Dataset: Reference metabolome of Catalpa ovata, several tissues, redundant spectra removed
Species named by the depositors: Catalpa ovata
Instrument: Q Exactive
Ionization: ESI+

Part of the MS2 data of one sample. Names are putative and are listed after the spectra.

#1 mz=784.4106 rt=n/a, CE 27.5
455.3152 999 C29H43O4+
437.3046 649 C29H41O3+
119.0857 631 C9H11+
187.1480 505 C14H19+
473.3260 498 C29H45O5+
201.1637 464 C15H21+
107.0858 386 C8H11+
175.1481 380 C13H19+
145.1011 370 C11H13+
173.1323 367 C13H17+
#2 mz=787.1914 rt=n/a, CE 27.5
303.0494 999 C15H11O7+
479.0815 388 C21H19O13+
85.0289 132 C4H5O2+
71.0498 87 C4H7O+
229.0492 37
#3 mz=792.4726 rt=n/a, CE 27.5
67.0549 999 C5H7+
439.2686 835 C24H39O7+
81.0340 748 C5H5O+
81.0704 746 C6H9+
91.0546 616 C7H7+
211.1325 594 C12H19O3+
206.0808 583 C11H12NO3+
285.1690 549 C15H25O5+
323.1386 547
479.2997 547 C27H43O7+
#4 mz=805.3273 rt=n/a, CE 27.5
611.2490 999
204.0653 279 C11H10NO3+
399.1570 240 C24H21N3O3+•
458.1707 229 C26H24N3O5+
325.1178 171 C18H17N2O4+
398.1494 155 C24H20N3O3+
172.0390 148
269.1279 148 C16H17N2O2+
416.1599 143 C24H22N3O4+
287.1385 142 C16H19N2O3+
#5 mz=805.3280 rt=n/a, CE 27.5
611.2493 999
204.0654 455 C11H10NO3+
399.1570 340 C24H21N3O3+•
458.1708 318 C26H24N3O5+
172.0392 266
357.1443 231 C19H21N2O5+
773.3013 218 C40H45N4O12+ (loss of CH4O)
416.1599 198 C24H22N3O4+
398.1492 197 C24H20N3O3+
325.1182 195 C18H17N2O4+
#6 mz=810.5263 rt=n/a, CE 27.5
184.0731 999 C5H15NO4P+
86.0969 300 C5H12N+
124.9998 209 C2H6O4P+
60.0815 60 C3H10N+
71.0736 38
774.5048 36
98.9845 33
#7 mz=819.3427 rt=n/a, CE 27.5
625.2647 999
472.1864 290 C27H26N3O5+
399.1571 254 C24H21N3O3+•
787.3176 223 C41H47N4O12+ (loss of CH4O)
398.1491 206 C24H20N3O3+
172.0391 198
285.1230 185 C16H17N2O3+
204.0654 171 C11H10NO3+
430.1755 168 C25H24N3O4+
225.1017 137
#8 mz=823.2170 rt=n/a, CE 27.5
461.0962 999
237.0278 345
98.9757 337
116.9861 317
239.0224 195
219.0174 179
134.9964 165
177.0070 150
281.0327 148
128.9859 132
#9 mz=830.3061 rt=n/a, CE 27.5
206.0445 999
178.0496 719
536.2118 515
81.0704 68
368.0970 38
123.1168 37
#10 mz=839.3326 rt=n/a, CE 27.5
677.2804 999
645.2540 515
166.0861 480 C9H12NO2+
446.1706 324 C25H24N3O5+
138.0912 263 C8H12NO+
599.2488 211
416.1597 190 C24H22N3O4+
434.1703 189 C24H24N3O5+
110.0967 184 C7H12N+
251.1177 154 C16H15N2O+
#11 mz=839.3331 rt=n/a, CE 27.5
677.2803 999
166.0861 523 C9H12NO2+
645.2546 479
446.1704 351 C25H24N3O5+
138.0912 270 C8H12NO+
599.2489 197
110.0966 195 C7H12N+
807.3068 192 C40H47N4O14+ (loss of CH4O)
434.1700 178 C24H24N3O5+
416.1595 173 C24H22N3O4+
#12 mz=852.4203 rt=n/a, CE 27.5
493.2787 999 C27H41O8+
283.1534 355 C15H23O5+
81.0340 338 C5H5O+
211.1325 334 C12H19O3+
285.1691 270 C15H25O5+
193.1221 220 C12H17O2+
85.0289 198 C4H5O2+
91.0546 182 C7H7+
81.0704 178 C6H9+
79.0548 163 C6H7+
#13 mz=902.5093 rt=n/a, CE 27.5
283.1535 999 C15H23O5+
335.2575 661 C21H35O3+
543.3672 563 C33H51O6+
81.0704 383 C6H9+
93.0703 366 C7H9+
67.0549 328 C5H7+
95.0859 285 C7H11+
79.0548 261 C6H7+
107.0857 222 C8H11+
163.1115 204 C11H15O+
#14 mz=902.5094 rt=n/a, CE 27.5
283.1536 999 C15H23O5+
335.2575 986 C21H35O3+
543.3674 976 C33H51O6+
81.0704 490 C6H9+
93.0703 472 C7H9+
67.0549 420 C5H7+
79.0548 386 C6H7+
95.0859 346 C7H11+
107.0858 244 C8H11+
91.0547 229 C7H7+
#15 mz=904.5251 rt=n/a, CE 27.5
545.3831 999 C33H53O6+
285.1692 754 C15H25O5+
335.2576 699 C21H35O3+
211.1326 652 C12H19O3+
81.0341 500 C5H5O+
81.0704 482 C6H9+
67.0549 439 C5H7+
193.1221 386 C12H17O2+
79.0548 347 C6H7+
93.0703 334 C7H9+
#16 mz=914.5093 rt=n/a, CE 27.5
555.3674 999 C34H51O6+
275.2002 304 C18H27O2+
105.0701 300 C8H9+
91.0546 246 C7H7+
281.1744 222 C16H25O4+
81.0704 217 C6H9+
93.0703 215 C7H9+
79.0548 214 C6H7+
67.0549 177 C5H7+
97.0651 177 C6H9O+
#17 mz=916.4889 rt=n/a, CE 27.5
85.0290 999 C4H5O2+
127.0390 747 C6H7O3+
105.0185 700 C3H5O4+
201.1636 604 C15H21+
205.1586 517 C14H21O+
425.3411 430 C29H45O2+
97.0288 417 C5H5O2+
407.3305 416 C29H43O+
87.0082 415 C3H3O3+
187.1480 396 C14H19+
#18 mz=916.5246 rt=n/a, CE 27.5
539.3727 999 C34H51O5+
93.0703 975 C7H9+
91.0546 887 C7H7+
79.0548 875 C6H7+
105.0702 848 C8H9+
281.1743 795 C16H25O4+
259.2052 710 C18H27O+
119.0856 672 C9H11+
81.0704 644 C6H9+
147.1166 623 C11H15+
#19 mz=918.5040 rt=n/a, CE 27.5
541.3516 999 C33H49O6+
259.2053 743 C18H27O+
105.0701 720 C8H9+
283.1536 616 C15H23O5+
93.0703 607 C7H9+
91.0546 595 C7H7+
79.0548 540 C6H7+
119.0856 537 C9H11+
81.0704 469 C6H9+
67.0549 408 C5H7+
#20 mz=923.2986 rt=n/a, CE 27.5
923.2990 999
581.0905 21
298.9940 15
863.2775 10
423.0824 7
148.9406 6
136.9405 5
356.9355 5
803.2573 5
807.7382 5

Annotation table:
1 (784.4106): C39H62NO15+; most likely C39H58O15 as [M+NH4]+. No structure assigned.
2 (787.1914): C33H39O22+; most likely C33H38O22 as [M+H]+. No structure assigned. Class: Flavonoids.
3 (792.4726): The ion is C39H70NO15+.
4 (805.3273): Formula C41H48N4O13, ion [M+H]+. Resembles Ep-PxB-5 (C=CC1=C(C)C(=Cc2[nH]c(C3c4[nH]c(Cc5[nH]c(C=O)c(C)c5CCOC5OC(CO)C(O)C(O)C5O)c(C)c4C(=O)C3C(=O)OC)c(CCC(=O)O)c2C)NC1=O) but not peak for peak; possibly an isomer.
5 (805.3280): C41H48N4O13, [M+H]+: Ep-PxB-5 or an isomer (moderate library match). C(Cc1c(Cc2[nH]c3c(c2C)C(=O)C(C(=O)OC)C3c2[nH]c(C=C3NC(=O)C(C=C)=C3C)c(C)c2CCC(=O)O)[nH]c(C=O)c1C)OC1OC(CO)C(O)C(O)C1O
6 (810.5263): The ion is C44H77NO10P+. Class: Glycerophospholipids.
Candidates, with the chance of each: CCCCCC=CCC1C=CC(=O)C1=CC1OC1CCCC(=O)OC(COC(=O)CCCCCCCCCCCCCCC)COP(=O)(O)OCC[N+](C)(C)C as [M]+ 9%; CCC=CCC=CC=CC(O)CCCCCCCC(=O)OCC(COP(=O)(O)OCC[N+](C)(C)C)OC(=O)CCCCCCCCc1oc(CCC)c(C)c1C as [M+H]+ 5%; CCC=CCC=CC=CC(O)CCCCCCCC(=O)OC(COC(=O)CCCCCCCCc1oc(CCC)c(C)c1C)COP(=O)(O)OCC[N+](C)(C)C as [M+H]+ 4%; CCC=CCC(O)C=CC=CCCCCCCCC(=O)OCC(COP(=O)(O)OCC[N+](C)(C)C)OC(=O)CCCCCCCCc1oc(CCC)c(C)c1C as [M+H]+ 3%; not listed 79%
7 (819.3427): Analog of Ep-PxB-5 (C=CC1=C(C)C(=Cc2[nH]c(C3c4[nH]c(Cc5[nH]c(C=O)c(C)c5CCOC5OC(CO)C(O)C(O)C5O)c(C)c4C(=O)C3C(=O)OC)c(CCC(=O)O)c2C)NC1=O); mass difference +14.0157, +CH2. Ion C42H51N4O13+, neutral C42H50N4O13. The link is tentative.
8 (823.2170): Unknown.
9 (830.3061): Not annotated.
10 (839.3326): C41H51N4O15+; most likely C41H50N4O15 as [M+H]+. No structure assigned. Class: Tetrapyrroles and derivatives.
11 (839.3331): C41H51N4O15+; most likely C41H50N4O15 as [M+H]+. No structure assigned. Class: Tetrapyrroles and derivatives.
12 (852.4203): C39H66NO19+; most likely C39H62O19 as [M+NH4]+. No structure assigned.
13 (902.5093): C45H76NO17+; most likely C45H72O17 as [M+NH4]+. No structure assigned.
14 (902.5094): C45H76NO17+; most likely C45H72O17 as [M+NH4]+. No structure assigned.
15 (904.5251): C45H78NO17+; most likely C45H74O17 as [M+NH4]+. No structure assigned.
16 (914.5093): C46H76NO17+; most likely C46H72O17 as [M+NH4]+. No structure assigned.
17 (916.4889): C45H74NO18+; most likely C45H70O18 as [M+NH4]+. No structure assigned.
18 (916.5246): C46H78NO17+; most likely C46H74O17 as [M+NH4]+. No structure assigned.
19 (918.5040): C45H76NO18+; most likely C45H72O18 as [M+NH4]+. No structure assigned.
20 (923.2986): No confident match or formula.
